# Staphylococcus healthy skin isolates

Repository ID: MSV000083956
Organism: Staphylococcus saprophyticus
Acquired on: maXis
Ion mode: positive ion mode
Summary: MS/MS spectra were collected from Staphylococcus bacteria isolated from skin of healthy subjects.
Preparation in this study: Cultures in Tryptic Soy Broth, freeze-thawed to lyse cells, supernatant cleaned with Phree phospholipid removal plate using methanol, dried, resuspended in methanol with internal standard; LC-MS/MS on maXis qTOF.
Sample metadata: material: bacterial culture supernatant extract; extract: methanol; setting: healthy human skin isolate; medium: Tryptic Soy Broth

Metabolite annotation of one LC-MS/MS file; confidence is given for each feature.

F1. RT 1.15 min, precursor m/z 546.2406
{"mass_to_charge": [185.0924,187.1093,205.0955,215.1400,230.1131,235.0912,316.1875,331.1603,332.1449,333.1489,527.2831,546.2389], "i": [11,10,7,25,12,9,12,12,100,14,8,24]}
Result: C22H36N5O11+; most likely C22H35N5O11 as [M+H]+. No structure assigned. Class: Polypeptides. (p = 0.96).
Annotated peaks: 185.0924: C8H13N2O3+ | 215.1400: C10H19N2O3+ | 230.1131: C9H16N3O4+ | 235.0912: C8H15N2O6+ | 546.2389: C22H36N5O11+ precursor
Chance of each structure for C22H35N5O11 [M+H]+: CC(C)C(NC(=O)C(N)CC(=O)O)C(=O)N1CCCC1C(=O)NC(CO)C(=O)NC(CCC(=O)O)C(=O)O (in silico), p=11% | CC(C)C(N)C(=O)NC(CC(=O)O)C(=O)N1CCCC1C(=O)NC(CO)C(=O)NC(CCC(=O)O)C(=O)O (in silico), p=4% | something else, p=85%

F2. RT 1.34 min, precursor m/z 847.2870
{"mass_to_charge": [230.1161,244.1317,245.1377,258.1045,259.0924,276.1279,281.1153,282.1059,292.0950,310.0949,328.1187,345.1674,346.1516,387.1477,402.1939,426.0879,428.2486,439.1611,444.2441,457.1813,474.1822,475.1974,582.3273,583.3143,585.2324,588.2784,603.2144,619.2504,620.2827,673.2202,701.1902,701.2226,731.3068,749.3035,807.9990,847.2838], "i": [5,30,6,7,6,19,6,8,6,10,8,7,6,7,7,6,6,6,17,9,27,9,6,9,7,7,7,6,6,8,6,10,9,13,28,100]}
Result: Not annotated.

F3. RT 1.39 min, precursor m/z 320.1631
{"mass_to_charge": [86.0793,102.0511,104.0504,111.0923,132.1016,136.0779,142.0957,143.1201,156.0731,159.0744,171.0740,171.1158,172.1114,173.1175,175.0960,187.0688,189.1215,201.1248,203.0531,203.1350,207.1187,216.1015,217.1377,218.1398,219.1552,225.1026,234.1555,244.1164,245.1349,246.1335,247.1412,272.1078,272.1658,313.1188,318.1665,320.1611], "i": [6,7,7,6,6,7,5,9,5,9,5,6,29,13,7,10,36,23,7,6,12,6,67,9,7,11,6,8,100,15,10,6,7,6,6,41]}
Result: C13H26N3O4S+; most likely C13H25N3O4S as [M+H]+. No structure assigned. Class: Carboxylic acids and derivatives. (p = 0.94).
Annotated peaks: 104.0504: C7H6N+ | 111.0923: C6H11N2+ | 132.1016: C6H14NO2+ | 136.0779: C5H14NOS+ | 142.0957: C6H12N3O+ | 159.0744: C6H11N2O3+ | 172.1114: C12H14N+ | 175.0960: C8H15O4+ | 187.0688: C7H11N2O4+ | 189.1215: C8H17N2O3+ | 201.1248: C9H17N2O3+ | 217.1377: C10H21N2OS+ | 272.1078: C11H18N3O3S+ loss of C2H8O | 320.1611: C13H26N3O4S+ precursor
Chance of each structure for C13H25N3O4S [M+H]+: Met-Leu-Gly, CSCCC(N)C(=O)NC(CC(C)C)C(=O)NCC(=O)O, p=12% | Met-Ile-Gly, CCC(C)C(NC(=O)C(N)CCSC)C(=O)NCC(=O)O, p=11% | something else, p=77%

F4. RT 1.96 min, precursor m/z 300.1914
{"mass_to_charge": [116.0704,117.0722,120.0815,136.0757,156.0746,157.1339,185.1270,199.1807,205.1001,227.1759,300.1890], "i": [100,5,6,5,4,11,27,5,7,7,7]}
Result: C14H26N3O4+; most likely C14H25N3O4 as [M+H]+. No structure assigned. (p = 0.97).
Annotated peaks: 116.0704: C5H10NO2+ | 120.0815: C8H10N+ | 136.0757: C8H10NO+ | 156.0746: C6H10N3O2+ | 157.1339: C8H17N2O+ | 185.1270: C9H17N2O2+ | 199.1807: C11H23N2O+ | 227.1759: C12H23N2O2+ loss of C2H3NO2 | 300.1890: C14H26N3O4+ precursor
Chance of each structure for C14H25N3O4 [M+H]+: Leu-Ala-Pro, CC(C)CC(N)C(=O)NC(C)C(=O)N1CCCC1C(=O)O, p=6% | Ala-Ile-Pro, CCC(C)C(NC(=O)C(C)N)C(=O)N1CCCC1C(=O)O, p=4% | Ile-Ala-Pro, CCC(C)C(N)C(=O)NC(C)C(=O)N1CCCC1C(=O)O, p=3% | something else, p=87%

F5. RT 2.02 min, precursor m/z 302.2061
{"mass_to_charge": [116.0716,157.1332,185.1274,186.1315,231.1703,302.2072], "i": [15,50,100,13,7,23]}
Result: C14H28N3O4+; most likely C14H27N3O4 as [M+H]+. No structure assigned. (p = 0.99).
Annotated peaks: 116.0716: C5H10NO2+ | 157.1332: C8H17N2O+ | 185.1274: C9H17N2O2+ | 231.1703: C11H23N2O3+ loss of C3H5NO | 302.2072: C14H28N3O4+ precursor
Chance of each structure for C14H27N3O4 [M+H]+: Ala-Ile-Val, CCC(C)C(NC(=O)C(C)N)C(=O)NC(C(=O)O)C(C)C, p=7% | Ala-Leu-Val, CC(C)CC(NC(=O)C(C)N)C(=O)NC(C(=O)O)C(C)C, p=5% | something else, p=88%

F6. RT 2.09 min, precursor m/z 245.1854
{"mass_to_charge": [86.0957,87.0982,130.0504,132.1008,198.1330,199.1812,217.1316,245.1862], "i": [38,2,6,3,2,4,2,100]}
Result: C12H25N2O3+; most likely C12H24N2O3 as [M+H]+. No structure assigned. Class: Carboxylic acids and derivatives. (p = 0.92).
Annotated peaks: 86.0957: C5H12N+ | 130.0504: C5H8NO3+ | 132.1008: C6H14NO2+ | 199.1812: C11H23N2O+ loss of CH2O2 | 245.1862: C12H25N2O3+ precursor
Chance of each structure for C12H24N2O3 [M+H]+: Leucylleucine, CC(C)CC(N)C(=O)NC(CC(C)C)C(=O)O, p=25% | H-Leu-Ile-OH, CCC(C)C(NC(=O)C(N)CC(C)C)C(=O)O, p=9% | H-Ile-Leu-OH, CCC(C)C(N)C(=O)NC(CC(C)C)C(=O)O, p=6% | 2-(2-aminohexanoylamino)-4-methylpentanoic acid, CCCCC(N)C(=O)NC(CC(C)C)C(=O)O, p=3% | something else, p=57%

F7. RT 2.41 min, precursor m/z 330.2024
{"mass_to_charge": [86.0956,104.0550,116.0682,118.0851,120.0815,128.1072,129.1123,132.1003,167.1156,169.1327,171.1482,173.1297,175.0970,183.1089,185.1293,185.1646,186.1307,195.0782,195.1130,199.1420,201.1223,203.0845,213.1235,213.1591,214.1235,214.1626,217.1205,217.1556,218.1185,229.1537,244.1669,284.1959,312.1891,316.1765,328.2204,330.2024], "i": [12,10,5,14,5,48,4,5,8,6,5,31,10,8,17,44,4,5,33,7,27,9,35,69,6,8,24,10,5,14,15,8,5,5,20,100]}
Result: C15H28N3O5+; most likely C15H27N3O5 as [M+H]+. No structure assigned. (p = 0.98).
Annotated peaks: 86.0956: C5H12N+ | 118.0851: C5H12NO2+ | 120.0815: C8H10N+ | 128.1072: C7H14NO+ | 132.1003: C6H14NO2+ | 169.1327: C9H17N2O+ | 171.1482: C9H19N2O+ | 173.1297: C8H17N2O2+ | 175.0970: C8H15O4+ | 185.1293: C9H17N2O2+ | 185.1646: C10H21N2O+ | 195.1130: C10H15N2O2+ | 199.1420: C10H19N2O2+ | 201.1223: C9H17N2O3+ | 213.1235: C10H17N2O3+ | 213.1591: C11H21N2O2+ | 214.1235: C14H16NO+ | 217.1556: C10H21N2O3+ | 218.1185: C13H16NO2+ | 229.1537: C11H21N2O3+ | 244.1669: C11H22N3O3+ loss of C4H6O2 | 284.1959: C14H26N3O3+ loss of CH2O2 | 312.1891: C15H26N3O4+ loss of H2O | 330.2024: C15H28N3O5+ precursor

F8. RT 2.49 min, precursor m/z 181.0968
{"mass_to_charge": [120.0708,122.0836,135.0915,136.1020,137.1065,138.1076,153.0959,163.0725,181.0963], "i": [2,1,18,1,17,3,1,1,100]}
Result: The ion is C9H13N2O2+. (p = 1.00).
Annotated peaks: 135.0915: C8H11N2+ loss of CH2O2 | 137.1065: C8H13N2+ loss of CO2 | 181.0963: C9H13N2O2+ precursor

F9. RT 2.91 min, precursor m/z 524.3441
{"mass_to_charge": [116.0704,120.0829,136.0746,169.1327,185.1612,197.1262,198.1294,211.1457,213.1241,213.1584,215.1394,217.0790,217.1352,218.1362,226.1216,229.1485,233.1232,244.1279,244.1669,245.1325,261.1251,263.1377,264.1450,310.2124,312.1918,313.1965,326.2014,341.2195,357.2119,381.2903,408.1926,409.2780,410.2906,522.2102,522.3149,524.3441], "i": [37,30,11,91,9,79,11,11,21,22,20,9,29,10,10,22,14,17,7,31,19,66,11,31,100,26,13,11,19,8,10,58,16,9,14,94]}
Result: C26H46N5O6+; most likely C26H45N5O6 as [M+H]+. No structure assigned. Class: Polypeptides. (p = 0.96).
Annotated peaks: 116.0704: C5H10NO2+ | 136.0746: C8H10NO+ | 169.1327: C9H17N2O+ | 213.1241: C10H17N2O3+ | 213.1584: C11H21N2O2+ | 215.1394: C10H19N2O3+ | 217.1352: C13H17N2O+ | 226.1216: C15H16NO+ | 233.1232: C8H17N4O4+ | 244.1279: C10H18N3O4+ | 245.1325: C19H17+ | 310.2124: C16H28N3O3+ | 312.1918: C15H26N3O4+ | 326.2014: C11H28N5O6+ | 341.2195: C16H29N4O4+ | 357.2119: C16H29N4O5+ | 381.2903: C25H37N2O+ | 409.2780: C21H37N4O4+ | 524.3441: C26H46N5O6+ precursor
Chance of each structure for C26H45N5O6 [M+H]+: CC(C)CC(NC(=O)C(N)C(C)C)C(=O)N1CCCC1C(=O)NC(C(=O)N1CCCC1C(=O)O)C(C)C, p=13% | CCC(C)C(NC(=O)C(N)C(C)C)C(=O)N1CCCC1C(=O)NC(C(=O)N1CCCC1C(=O)O)C(C)C (in silico), p=3% | something else, p=84%

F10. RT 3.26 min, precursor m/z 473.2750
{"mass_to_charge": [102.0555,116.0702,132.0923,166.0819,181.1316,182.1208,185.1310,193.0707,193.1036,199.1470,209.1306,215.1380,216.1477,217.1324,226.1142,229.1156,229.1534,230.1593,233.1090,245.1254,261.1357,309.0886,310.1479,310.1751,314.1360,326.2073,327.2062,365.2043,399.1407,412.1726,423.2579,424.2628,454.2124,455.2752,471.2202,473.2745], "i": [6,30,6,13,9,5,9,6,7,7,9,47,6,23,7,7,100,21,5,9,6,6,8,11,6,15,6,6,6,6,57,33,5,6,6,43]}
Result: C25H37N4O5+; most likely C25H36N4O5 as [M+H]+. No structure assigned. Class: Polypeptides. (p = 0.94).
Annotated peaks: 102.0555: C4H8NO2+ | 116.0702: C5H10NO2+ | 166.0819: C4H12N3O4+ | 181.1316: C10H17N2O+ | 185.1310: C14H17+ | 193.0707: C8H9N4O2+ | 199.1470: C15H19+ | 215.1380: C10H19N2O3+ | 216.1477: C13H18N3+ | 217.1324: C13H17N2O+ | 229.1156: C10H17N2O4+ | 229.1534: C11H21N2O3+ | 233.1090: C16H13N2+ | 261.1357: C13H17N4O2+ | 310.1751: C15H24N3O4+ | 314.1360: C18H20NO4+ | 327.2062: C20H27N2O2+ | 365.2043: C19H29N2O5+ | 423.2579: C21H35N4O5+ loss of C4H2 | 473.2745: C25H37N4O5+ precursor
Chance of each structure for C25H36N4O5 [M+H]+: CCC(C)C(NC(=O)C1CCCN1C(=O)C(Cc1ccccc1)NC(=O)C1CCCN1)C(=O)O (in silico), p=6% | CC(C)CC(NC(=O)C1CCCN1C(=O)C(Cc1ccccc1)NC(=O)C1CCCN1)C(=O)O (in silico), p=3% | CCC(C)C(NC(=O)C1CCCN1C(=O)C1CCCN1C(=O)C(N)Cc1ccccc1)C(=O)O (in silico), p=3% | something else, p=88%

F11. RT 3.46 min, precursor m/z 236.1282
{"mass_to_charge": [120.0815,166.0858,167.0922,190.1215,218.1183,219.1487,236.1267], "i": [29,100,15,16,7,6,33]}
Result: Tentative composition C13H18NO3+. Class: Carboxylic acids and derivatives. (p = 0.81).
Annotated peaks: 120.0815: C8H10N+ | 166.0858: C9H12NO2+ loss of C4H6O | 190.1215: C12H16NO+ loss of CH2O2 | 218.1183: C13H16NO2+ loss of H2O | 236.1267: C13H18NO3+ precursor
Chance of each structure for C13H17NO3 [M+H]+: 2-(2-methylpropanoylamino)-3-phenylpropanoic acid, CC(C)C(=O)NC(Cc1ccccc1)C(=O)O, p=29% | Phe-C4:0, CCCC(=O)NC(Cc1ccccc1)C(=O)O, p=16% | something else, p=55%

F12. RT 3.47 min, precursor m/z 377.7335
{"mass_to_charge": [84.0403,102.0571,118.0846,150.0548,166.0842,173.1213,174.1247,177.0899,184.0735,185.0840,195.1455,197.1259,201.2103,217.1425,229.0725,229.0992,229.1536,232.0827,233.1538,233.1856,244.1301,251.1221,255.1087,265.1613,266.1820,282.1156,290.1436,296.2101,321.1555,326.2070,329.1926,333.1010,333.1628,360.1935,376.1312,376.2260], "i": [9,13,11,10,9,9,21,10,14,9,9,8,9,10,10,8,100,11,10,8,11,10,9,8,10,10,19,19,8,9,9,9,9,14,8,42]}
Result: Unassigned.

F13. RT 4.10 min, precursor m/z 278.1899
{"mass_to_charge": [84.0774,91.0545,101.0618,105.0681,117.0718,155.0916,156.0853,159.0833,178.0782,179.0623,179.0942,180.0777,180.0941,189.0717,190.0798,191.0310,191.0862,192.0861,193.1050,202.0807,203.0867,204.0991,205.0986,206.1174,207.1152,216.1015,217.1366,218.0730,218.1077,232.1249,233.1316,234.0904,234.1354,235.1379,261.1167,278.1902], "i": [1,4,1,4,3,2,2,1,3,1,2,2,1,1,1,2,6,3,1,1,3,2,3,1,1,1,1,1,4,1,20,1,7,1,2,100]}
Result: The ion is C20H24N+. (p = 1.00).
Annotated peaks: 91.0545: C7H7+ | 105.0681: C8H9+ | 191.0862: C15H11+ loss of C5H13N | 205.0986: C16H13+ loss of C4H11N | 207.1152: C16H15+ loss of C4H9N | 233.1316: C18H17+ loss of C2H7N | 278.1902: C20H24N+ precursor

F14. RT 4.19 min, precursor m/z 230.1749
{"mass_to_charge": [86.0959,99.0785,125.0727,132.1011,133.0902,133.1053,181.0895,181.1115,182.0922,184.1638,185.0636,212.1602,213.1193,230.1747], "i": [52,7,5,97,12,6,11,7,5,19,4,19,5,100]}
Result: C12H24NO3+; most likely C12H23NO3 as [M+H]+. No structure assigned. Class: Carboxylic acids and derivatives. (p = 0.96).
Annotated peaks: 86.0959: C5H12N+ | 99.0785: C6H11O+ | 132.1011: C6H14NO2+ loss of C6H10O | 230.1747: C12H24NO3+ precursor

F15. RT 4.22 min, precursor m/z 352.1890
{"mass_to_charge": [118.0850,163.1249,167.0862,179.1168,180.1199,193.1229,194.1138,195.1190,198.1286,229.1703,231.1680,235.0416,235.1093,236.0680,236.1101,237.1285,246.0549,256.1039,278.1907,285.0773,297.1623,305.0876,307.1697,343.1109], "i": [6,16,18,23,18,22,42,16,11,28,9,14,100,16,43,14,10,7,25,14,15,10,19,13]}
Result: The ion is C20H27NNaO3+. Another ion of the same compound would help confirm this. (p = 0.92).
Annotated peaks: 118.0850: C5H12NO2+ | 167.0862: C13H11+ | 193.1229: C12H17O2+ | 194.1138: C9H17NNaO2+ | 198.1286: C14H16N+ | 236.0680: C13H11NNaO2+ | 237.1285: C17H17O+ | 307.1697: C19H24NaO2+ loss of CH3NO

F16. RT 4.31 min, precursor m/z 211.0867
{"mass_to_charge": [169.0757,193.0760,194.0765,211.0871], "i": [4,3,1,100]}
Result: C13H11N2O+; most likely C13H10N2O as [M+H]+. No structure assigned. (p = 0.98).
Annotated peaks: 169.0757: C11H9N2+ loss of C2H2O | 193.0760: C13H9N2+ loss of H2O | 211.0871: C13H11N2O+ precursor
Chance of each structure for C13H10N2O [M+H]+: 1-acetyl beta carboline, CC(=O)c1nccc2c1[nH]c1ccccc12, p=27% | something else, p=73%

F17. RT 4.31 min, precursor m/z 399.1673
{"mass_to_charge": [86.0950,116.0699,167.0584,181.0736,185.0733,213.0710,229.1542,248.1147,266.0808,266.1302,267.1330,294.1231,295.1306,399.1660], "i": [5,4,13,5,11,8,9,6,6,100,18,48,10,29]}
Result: C20H23N4O5+; most likely C20H22N4O5 as [M+H]+. No structure assigned. (p = 0.93).
Annotated peaks: 86.0950: C5H12N+ | 116.0699: C5H10NO2+ | 167.0584: C11H7N2+ | 213.0710: C17H9+ | 266.0808: C16H12NO3+ | 266.1302: C16H16N3O+ | 294.1231: C17H16N3O2+ | 399.1660: C20H23N4O5+ precursor
Chance of each structure for C20H22N4O5 [M+H]+: CC(C)C(NC(=O)c1cc2c(cn1)[nH]c1ccccc12)C(=O)NC(CO)C(=O)O (in silico), p=21% | something else, p=79%

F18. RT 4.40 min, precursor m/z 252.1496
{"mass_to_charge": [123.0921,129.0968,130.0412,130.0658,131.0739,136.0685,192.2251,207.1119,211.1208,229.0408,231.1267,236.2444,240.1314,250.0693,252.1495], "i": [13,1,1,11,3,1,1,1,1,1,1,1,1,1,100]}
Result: C16H18N3+; most likely C16H17N3 as [M+H]+. No structure assigned. Class: Indoles and derivatives. (p = 0.94).
Annotated peaks: 123.0921: C7H11N2+ | 130.0412: C7H4N3+ | 130.0658: C9H8N+ | 211.1208: C14H15N2+ loss of C2H3N | 252.1495: C16H18N3+ precursor
